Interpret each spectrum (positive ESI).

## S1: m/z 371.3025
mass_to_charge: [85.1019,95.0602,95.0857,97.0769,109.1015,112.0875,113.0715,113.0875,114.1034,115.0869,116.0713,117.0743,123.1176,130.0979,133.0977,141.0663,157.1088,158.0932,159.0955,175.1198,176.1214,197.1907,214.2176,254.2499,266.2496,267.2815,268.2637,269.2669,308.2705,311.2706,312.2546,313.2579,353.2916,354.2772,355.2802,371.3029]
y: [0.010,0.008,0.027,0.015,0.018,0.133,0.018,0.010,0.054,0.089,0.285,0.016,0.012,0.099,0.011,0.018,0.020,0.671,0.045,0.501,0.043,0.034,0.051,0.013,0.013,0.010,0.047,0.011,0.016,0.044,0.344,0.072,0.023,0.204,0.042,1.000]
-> C19H39N4O3+; most likely C19H38N4O3 as [M+H]+. No structure assigned. Class: Carboxylic acids and derivatives. Retention time: 5.7 min.
Fragment ions: 371.3029 C19H39N4O3+ (precursor); 354.2772 C19H36N3O3+ loss of NH3; 312.2546 C18H34NO3+ loss of CH5N3; 311.2706 C18H35N2O2+ loss of CH4N2O; 214.2176 C13H28NO+; 197.1907 C13H25O+; 175.1198 C6H15N4O2+; 158.0932 C6H12N3O2+; 130.0979 C5H12N3O+; 116.0713 C5H10NO2+; 115.0869 C5H11N2O+; 114.1034 C5H12N3+; 112.0875 C5H10N3+

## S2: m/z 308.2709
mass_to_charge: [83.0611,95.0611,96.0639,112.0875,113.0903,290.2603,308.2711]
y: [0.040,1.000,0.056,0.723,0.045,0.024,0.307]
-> Composition C18H34N3O+; not identified further. Class: Fatty Acyls. Retention time: 5.8 min.
Fragment ions: 308.2711 C18H34N3O+ (precursor); 112.0875 C5H10N3+; 95.0611 C5H7N2+; 83.0611 C4H7N2+

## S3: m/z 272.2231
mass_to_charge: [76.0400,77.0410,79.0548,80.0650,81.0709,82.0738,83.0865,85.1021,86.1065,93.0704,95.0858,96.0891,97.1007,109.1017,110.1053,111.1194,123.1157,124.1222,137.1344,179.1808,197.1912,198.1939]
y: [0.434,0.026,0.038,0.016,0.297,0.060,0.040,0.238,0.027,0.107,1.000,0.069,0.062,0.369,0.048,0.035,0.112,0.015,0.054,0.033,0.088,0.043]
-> Composition C15H30NO3+; not identified further. Class: Carboxylic acids and derivatives. Retention time: 7.0 min.
Fragment ions: 197.1912 C13H25O+ loss of C2H5NO2; 109.1017 C8H13+; 95.0858 C7H11+; 93.0704 C7H9+; 85.1021 C6H13+; 83.0865 C6H11+; 81.0709 C6H9+; 76.0400 C2H6NO2+

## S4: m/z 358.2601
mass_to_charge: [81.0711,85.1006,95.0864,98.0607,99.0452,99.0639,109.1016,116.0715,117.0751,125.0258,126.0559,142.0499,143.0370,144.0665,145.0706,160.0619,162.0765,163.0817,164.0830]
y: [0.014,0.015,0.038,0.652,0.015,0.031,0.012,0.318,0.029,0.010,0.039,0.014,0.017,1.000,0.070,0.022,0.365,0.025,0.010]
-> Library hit: CCCCCCCCCCCCC(=O)NC(CCCC(=O)O)C(=O)O; C19H35NO5; [M+H]+. Chain, branch and double-bond positions are not determined. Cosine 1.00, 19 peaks. Retention time: 6.8 min.
Fragment ions: 162.0765 C6H12NO4+; 160.0619 C6H10NO4+; 144.0665 C6H10NO3+; 142.0499 C6H8NO3+; 126.0559 C6H8NO2+; 116.0715 C5H10NO2+; 109.1016 C8H13+; 99.0452 C5H7O2+; 98.0607 C5H8NO+; 95.0864 C7H11+; 81.0711 C6H9+

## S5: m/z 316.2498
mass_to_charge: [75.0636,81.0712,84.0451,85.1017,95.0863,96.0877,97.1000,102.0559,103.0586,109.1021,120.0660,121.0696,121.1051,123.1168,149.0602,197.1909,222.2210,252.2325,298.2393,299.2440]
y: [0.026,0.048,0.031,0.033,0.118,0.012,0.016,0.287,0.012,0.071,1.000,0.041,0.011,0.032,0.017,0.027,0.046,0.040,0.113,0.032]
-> Composition C17H34NO4+; not identified further. Class: Carboxylic acids and derivatives. Retention time: 6.7 min.
Fragment ions: 298.2393 C17H32NO3+ loss of H2O; 252.2325 C16H30NO+ loss of CH2O2 + H2O; 120.0660 C4H10NO3+; 109.1021 C8H13+; 102.0559 C4H8NO2+; 95.0863 C7H11+; 81.0712 C6H9+

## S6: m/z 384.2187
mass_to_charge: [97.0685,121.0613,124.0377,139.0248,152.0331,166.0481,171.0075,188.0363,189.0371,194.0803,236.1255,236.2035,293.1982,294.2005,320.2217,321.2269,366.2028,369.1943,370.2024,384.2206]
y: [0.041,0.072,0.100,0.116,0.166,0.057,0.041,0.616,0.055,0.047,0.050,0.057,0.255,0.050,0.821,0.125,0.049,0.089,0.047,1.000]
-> C18H35NNaO4S+; most likely C18H35NO4S as [M+Na]+. No structure assigned. Class: Carboxylic acids and derivatives. This ion alone may not settle the call. Retention time: 6.5 min.
Fragment ions: 384.2206 C18H35NNaO4S+ (precursor); 320.2217 C17H31NNaO3+ loss of CH4OS; 194.0803 C8H13NNaO3+; 166.0481 C6H9NNaO3+; 152.0331 C5H7NNaO3+; 124.0377 C4H7NNaO2+

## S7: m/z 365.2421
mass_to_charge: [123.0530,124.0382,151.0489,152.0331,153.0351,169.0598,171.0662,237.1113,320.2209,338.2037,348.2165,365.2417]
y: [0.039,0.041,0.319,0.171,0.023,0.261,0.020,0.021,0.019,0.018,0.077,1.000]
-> C18H34N2NaO4+; most likely C18H34N2O4 as [M+Na]+. No structure assigned. Class: Carboxylic acids and derivatives. Retention time: 6.4 min.
Fragment ions: 365.2417 C18H34N2NaO4+ (precursor); 348.2165 C18H31NNaO4+ loss of NH3; 320.2209 C17H31NNaO3+ loss of CH3NO; 237.1113 C11H18NaO4+; 169.0598 C5H10N2NaO3+; 152.0331 C5H7NNaO3+; 151.0489 C5H8N2NaO2+; 124.0382 C4H7NNaO2+
Chance of each structure for C18H34N2O4 [M+Na]+: 5-amino-5-oxo-2-(tridecanoylamino)pentanoic acid, CCCCCCCCCCCCC(=O)NC(CCC(N)=O)C(=O)O (in silico) (0.14); other (0.86)

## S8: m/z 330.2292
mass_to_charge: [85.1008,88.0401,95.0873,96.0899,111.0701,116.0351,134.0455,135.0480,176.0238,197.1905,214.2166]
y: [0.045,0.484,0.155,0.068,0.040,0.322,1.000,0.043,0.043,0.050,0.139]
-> C17H32NO5+; most likely C17H31NO5 as [M+H]+. No structure assigned. Class: Carboxylic acids and derivatives. Retention time: 6.7 min.
Fragment ions: 197.1905 C13H25O+; 134.0455 C4H8NO4+; 116.0351 C4H6NO3+; 88.0401 C3H6NO2+; 85.1008 C6H13+
Chance of each structure for C17H31NO5 [M+H]+: Asp-C13:0, CCCCCCCCCCCCC(=O)NC(CC(=O)O)C(=O)O (in silico) (0.10); other (0.90)

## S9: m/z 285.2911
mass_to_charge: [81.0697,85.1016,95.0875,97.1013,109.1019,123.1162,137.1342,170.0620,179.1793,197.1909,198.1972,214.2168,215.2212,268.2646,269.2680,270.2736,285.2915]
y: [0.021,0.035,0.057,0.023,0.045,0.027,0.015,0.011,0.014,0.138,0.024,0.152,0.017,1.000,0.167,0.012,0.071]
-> C17H37N2O+; most likely C17H36N2O as [M+H]+. No structure assigned. Class: Fatty Acyls. Retention time: 5.8 min.
Fragment ions: 285.2915 C17H37N2O+ (precursor); 268.2646 C17H34NO+ loss of NH3; 214.2168 C13H28NO+ loss of C4H9N; 197.1909 C13H25O+ loss of C4H12N2; 109.1019 C8H13+

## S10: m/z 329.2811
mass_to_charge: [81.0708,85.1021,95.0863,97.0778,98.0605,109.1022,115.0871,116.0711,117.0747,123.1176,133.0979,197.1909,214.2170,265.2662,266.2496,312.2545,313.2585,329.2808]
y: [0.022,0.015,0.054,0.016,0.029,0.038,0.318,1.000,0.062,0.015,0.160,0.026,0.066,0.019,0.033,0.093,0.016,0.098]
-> Composition C18H37N2O3+; not identified further. Class: Carboxylic acids and derivatives. Retention time: 5.8 min.
Fragment ions: 329.2808 C18H37N2O3+ (precursor); 312.2545 C18H34NO3+ loss of NH3; 214.2170 C13H28NO+; 133.0979 C5H13N2O2+; 116.0711 C5H10NO2+; 115.0871 C5H11N2O+; 95.0863 C7H11+

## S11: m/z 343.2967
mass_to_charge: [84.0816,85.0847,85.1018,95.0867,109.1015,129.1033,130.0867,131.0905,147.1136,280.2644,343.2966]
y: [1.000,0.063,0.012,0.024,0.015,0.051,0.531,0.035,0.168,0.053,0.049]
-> Lys-C13:0, C19H38N2O3, [M+H]+, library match (level 2). SMILES CCCCCCCCCCCCC(=O)NC(CCCCN)C(=O)O The spectrum does not place double bonds or branches. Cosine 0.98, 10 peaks. Retention time: 5.9 min.
Fragment ions: 343.2966 C19H39N2O3+ (precursor); 280.2644 C18H34NO+ loss of CH5NO2; 147.1136 C6H15N2O2+; 130.0867 C6H12NO2+; 129.1033 C6H13N2O+; 109.1015 C8H13+; 95.0867 C7H11+; 85.1018 C6H13+; 84.0816 C5H10N+

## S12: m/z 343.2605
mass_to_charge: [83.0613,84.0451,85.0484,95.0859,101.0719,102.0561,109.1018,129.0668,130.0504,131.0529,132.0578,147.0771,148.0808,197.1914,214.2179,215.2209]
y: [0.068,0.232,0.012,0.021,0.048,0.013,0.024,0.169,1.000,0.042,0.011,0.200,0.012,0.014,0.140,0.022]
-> C18H35N2O4+; most likely C18H34N2O4 as [M+H]+. No structure assigned. Class: Carboxylic acids and derivatives. Retention time: 6.4 min.
Fragment ions: 214.2179 C13H28NO+; 147.0771 C5H11N2O3+; 130.0504 C5H8NO3+; 129.0668 C5H9N2O2+; 101.0719 C4H9N2O+; 84.0451 C4H6NO+; 83.0613 C4H7N2+

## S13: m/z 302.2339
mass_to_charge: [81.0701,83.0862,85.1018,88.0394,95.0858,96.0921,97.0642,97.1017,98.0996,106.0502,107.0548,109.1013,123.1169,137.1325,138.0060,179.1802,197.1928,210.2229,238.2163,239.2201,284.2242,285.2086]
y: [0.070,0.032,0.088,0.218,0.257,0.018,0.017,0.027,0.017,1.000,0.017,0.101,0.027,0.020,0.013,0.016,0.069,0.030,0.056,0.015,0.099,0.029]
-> C16H32NO4+; most likely C16H31NO4 as [M+H]+. No structure assigned. Class: Carboxylic acids and derivatives. Retention time: 6.6 min.
Fragment ions: 284.2242 C16H30NO3+ loss of H2O; 109.1013 C8H13+; 106.0502 C3H8NO3+; 95.0858 C7H11+; 88.0394 C3H6NO2+; 85.1018 C6H13+; 81.0701 C6H9+
Chance of each structure for C16H31NO4 [M+H]+: Ser-C13:0, CCCCCCCCCCCCC(=O)NC(CO)C(=O)O (in silico) (0.11); other (0.89)

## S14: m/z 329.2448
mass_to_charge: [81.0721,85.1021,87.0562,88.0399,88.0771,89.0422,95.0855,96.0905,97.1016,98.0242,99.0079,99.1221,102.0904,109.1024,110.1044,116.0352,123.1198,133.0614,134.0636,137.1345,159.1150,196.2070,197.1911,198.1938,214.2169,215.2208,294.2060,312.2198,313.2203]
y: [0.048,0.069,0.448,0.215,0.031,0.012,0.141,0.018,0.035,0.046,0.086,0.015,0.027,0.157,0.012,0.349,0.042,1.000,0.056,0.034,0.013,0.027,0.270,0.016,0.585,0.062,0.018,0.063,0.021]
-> C17H33N2O4+; most likely C17H32N2O4 as [M+H]+. No structure assigned. Class: Carboxylic acids and derivatives. Retention time: 6.4 min.
Fragment ions: 312.2198 C17H30NO4+ loss of NH3; 214.2169 C13H28NO+; 197.1911 C13H25O+; 133.0614 C4H9N2O3+; 116.0352 C4H6NO3+; 109.1024 C8H13+; 99.0079 C4H3O3+; 98.0242 C4H4NO2+; 95.0855 C7H11+; 88.0399 C3H6NO2+; 87.0562 C3H7N2O+; 85.1021 C6H13+

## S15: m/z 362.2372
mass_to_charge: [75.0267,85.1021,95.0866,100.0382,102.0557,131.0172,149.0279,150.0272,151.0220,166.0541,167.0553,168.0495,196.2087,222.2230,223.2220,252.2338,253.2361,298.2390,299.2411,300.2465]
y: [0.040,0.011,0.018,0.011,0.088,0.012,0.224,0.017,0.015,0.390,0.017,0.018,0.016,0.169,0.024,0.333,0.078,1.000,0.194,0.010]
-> C18H36NO4S+; most likely C18H35NO4S as [M+H]+. No structure assigned. Class: Carboxylic acids and derivatives. Retention time: 6.5 min.
Fragment ions: 298.2390 C17H32NO3+ loss of CH4OS; 252.2338 C16H30NO+; 222.2230 C15H28N+; 166.0541 C5H12NO3S+; 149.0279 C5H9O3S+; 102.0557 C4H8NO2+; 75.0267 C3H7S+
Chance of each structure for C18H35NO4S [M+H]+: CCCCCCCCCCCCC(=O)NC(CCS(C)=O)C(=O)O (in silico) (0.17); other (0.83)

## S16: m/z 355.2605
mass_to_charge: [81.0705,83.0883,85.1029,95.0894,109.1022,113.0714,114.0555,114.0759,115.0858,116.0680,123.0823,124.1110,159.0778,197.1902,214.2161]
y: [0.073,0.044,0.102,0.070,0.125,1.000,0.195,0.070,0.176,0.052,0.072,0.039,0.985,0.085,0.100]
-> Composition C19H35N2O4+; not identified further. Class: Carboxylic acids and derivatives. Retention time: 6.4 min.
Fragment ions: 197.1902 C13H25O+; 159.0778 C6H11N2O3+; 114.0555 C5H8NO2+; 113.0714 C5H9N2O+; 109.1022 C8H13+; 81.0705 C6H9+

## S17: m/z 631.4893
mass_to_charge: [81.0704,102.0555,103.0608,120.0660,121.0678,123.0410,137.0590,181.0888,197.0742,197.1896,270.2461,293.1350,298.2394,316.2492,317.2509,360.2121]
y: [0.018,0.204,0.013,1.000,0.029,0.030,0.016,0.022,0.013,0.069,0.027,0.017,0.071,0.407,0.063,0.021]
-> Composition C34H67N2O8+; not identified further. Class: Carboxylic acids and derivatives. Retention time: 6.9 min.
Fragment ions: 316.2492 C17H34NO4+; 298.2394 C17H32NO3+; 120.0660 C4H10NO3+; 102.0555 C4H8NO2+
Chance of each structure for C17H33NO4 [2M+H]+: Thr-C13:0, CCCCCCCCCCCCC(=O)NC(C(=O)O)C(C)O (in silico) (0.17); other (0.83)

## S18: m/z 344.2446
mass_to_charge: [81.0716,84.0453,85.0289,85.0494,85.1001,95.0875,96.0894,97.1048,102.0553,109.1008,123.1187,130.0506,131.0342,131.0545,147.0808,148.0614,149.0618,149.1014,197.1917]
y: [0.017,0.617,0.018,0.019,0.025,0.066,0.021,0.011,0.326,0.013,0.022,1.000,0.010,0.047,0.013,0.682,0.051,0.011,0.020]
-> C18H34NO5+; most likely C18H33NO5 as [M+H]+. No structure assigned. Class: Carboxylic acids and derivatives. Retention time: 6.7 min.
Fragment ions: 148.0614 C5H10NO4+; 130.0506 C5H8NO3+; 102.0553 C4H8NO2+; 84.0453 C4H6NO+

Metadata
MS platform: maXis
Run details: run type: standard; material: synthetic N-acyl amide mixture from C13:0 fatty acid; method: LC-MS/MS positive mode, maXis Q-ToF
Study: Synthetic mixtures of acyl amides
Tags: acyl amides, lipid
